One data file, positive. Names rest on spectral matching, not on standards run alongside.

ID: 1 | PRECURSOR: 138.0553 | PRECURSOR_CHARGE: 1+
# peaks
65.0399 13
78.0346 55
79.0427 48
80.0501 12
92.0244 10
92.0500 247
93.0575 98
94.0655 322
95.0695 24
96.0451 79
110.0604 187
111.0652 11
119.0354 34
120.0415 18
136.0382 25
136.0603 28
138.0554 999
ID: Composition C7H8NO2+; not identified further. Class: Pyridines and derivatives. RT = 0.3 min.
Assigned peaks: 138.0554 precursor | 110.0604 C6H8NO+ loss of CO | 96.0451 C5H6NO+ loss of C2H2O | 94.0655 C6H8N+ loss of CO2 | 93.0575 C6H7N+• | 92.0500 C6H6N+ loss of CH2O2 | 79.0427 C5H5N+• | 78.0346 C5H4N+ loss of C2H4O2

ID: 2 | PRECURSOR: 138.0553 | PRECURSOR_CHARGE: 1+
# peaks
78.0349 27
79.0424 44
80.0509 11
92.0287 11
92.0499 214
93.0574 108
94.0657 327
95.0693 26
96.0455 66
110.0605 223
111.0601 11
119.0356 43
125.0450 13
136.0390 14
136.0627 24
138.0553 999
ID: Composition C7H8NO2+; not identified further. RT = 0.3 min.
Assigned peaks: 138.0553 precursor | 110.0605 C6H8NO+ loss of CO | 96.0455 C5H6NO+ loss of C2H2O | 94.0657 C6H8N+ loss of CO2 | 93.0574 C6H7N+• | 92.0499 C6H6N+ loss of CH2O2 | 79.0424 C5H5N+• | 78.0349 C5H4N+ loss of C2H4O2

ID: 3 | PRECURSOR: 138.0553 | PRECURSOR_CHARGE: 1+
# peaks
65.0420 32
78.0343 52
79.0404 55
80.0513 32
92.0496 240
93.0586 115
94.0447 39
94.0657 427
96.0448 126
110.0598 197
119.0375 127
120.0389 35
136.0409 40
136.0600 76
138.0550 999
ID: Formula C7H7NO2, ion [M+H]+. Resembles Trigonelline (C[n+]1cccc(C(=O)[O-])c1) but not peak for peak; possibly an isomer. RT = 0.4 min.
Assigned peaks: 138.0550 precursor | 110.0598 C6H8NO+ loss of CO | 96.0448 C5H6NO+ loss of C2H2O | 94.0657 C6H8N+ loss of CO2 | 92.0496 C6H6N+ loss of CH2O2 | 78.0343 C5H4N+ loss of C2H4O2

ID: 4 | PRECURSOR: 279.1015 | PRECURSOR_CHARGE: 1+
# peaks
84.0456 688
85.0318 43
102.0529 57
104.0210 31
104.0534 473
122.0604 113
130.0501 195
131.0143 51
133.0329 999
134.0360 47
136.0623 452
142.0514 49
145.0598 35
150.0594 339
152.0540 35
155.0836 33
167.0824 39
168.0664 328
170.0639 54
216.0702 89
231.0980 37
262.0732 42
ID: Formula C10H18N2O5S, ion [M+H]+. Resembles gamma-Glutamylmethionine (CSCCC(NC(=O)CCC(N)C(=O)O)C(=O)O) but not peak for peak; possibly an isomer. RT = 0.5 min.
Assigned peaks: 216.0702 C9H14NO3S+ loss of CH5NO2 | 170.0639 C8H12NOS+ | 168.0664 C8H10NO3+ | 150.0594 C5H12NO2S+ | 133.0329 C5H9O2S+ | 130.0501 C5H8NO3+ | 122.0604 C7H8NO+ | 104.0534 C4H10NS+

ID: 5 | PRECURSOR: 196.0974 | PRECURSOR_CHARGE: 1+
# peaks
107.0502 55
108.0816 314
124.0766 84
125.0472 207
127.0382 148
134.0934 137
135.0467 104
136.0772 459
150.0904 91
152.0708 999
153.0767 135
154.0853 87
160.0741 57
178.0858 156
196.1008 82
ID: Composition C10H14NO3+; not identified further. RT = 0.8 min.
Assigned peaks: 178.0858 C10H12NO2+ loss of H2O | 152.0708 C8H10NO2+ loss of C2H4O | 125.0472 C6H7NO2+• | 124.0766 C7H10NO+ loss of C3H4O2 | 108.0816 C7H10N+ loss of C3H4O3 | 107.0502 C7H7O+ loss of C3H7NO2

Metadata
Source given for the study: food metagenome
Acquired on: maXis
Preparation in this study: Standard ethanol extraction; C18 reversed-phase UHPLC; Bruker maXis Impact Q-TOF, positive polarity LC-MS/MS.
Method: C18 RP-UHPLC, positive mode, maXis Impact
Material: bean
Extract: ethanol
Data set: GFOP - Food - Plate12 fruit vegetable
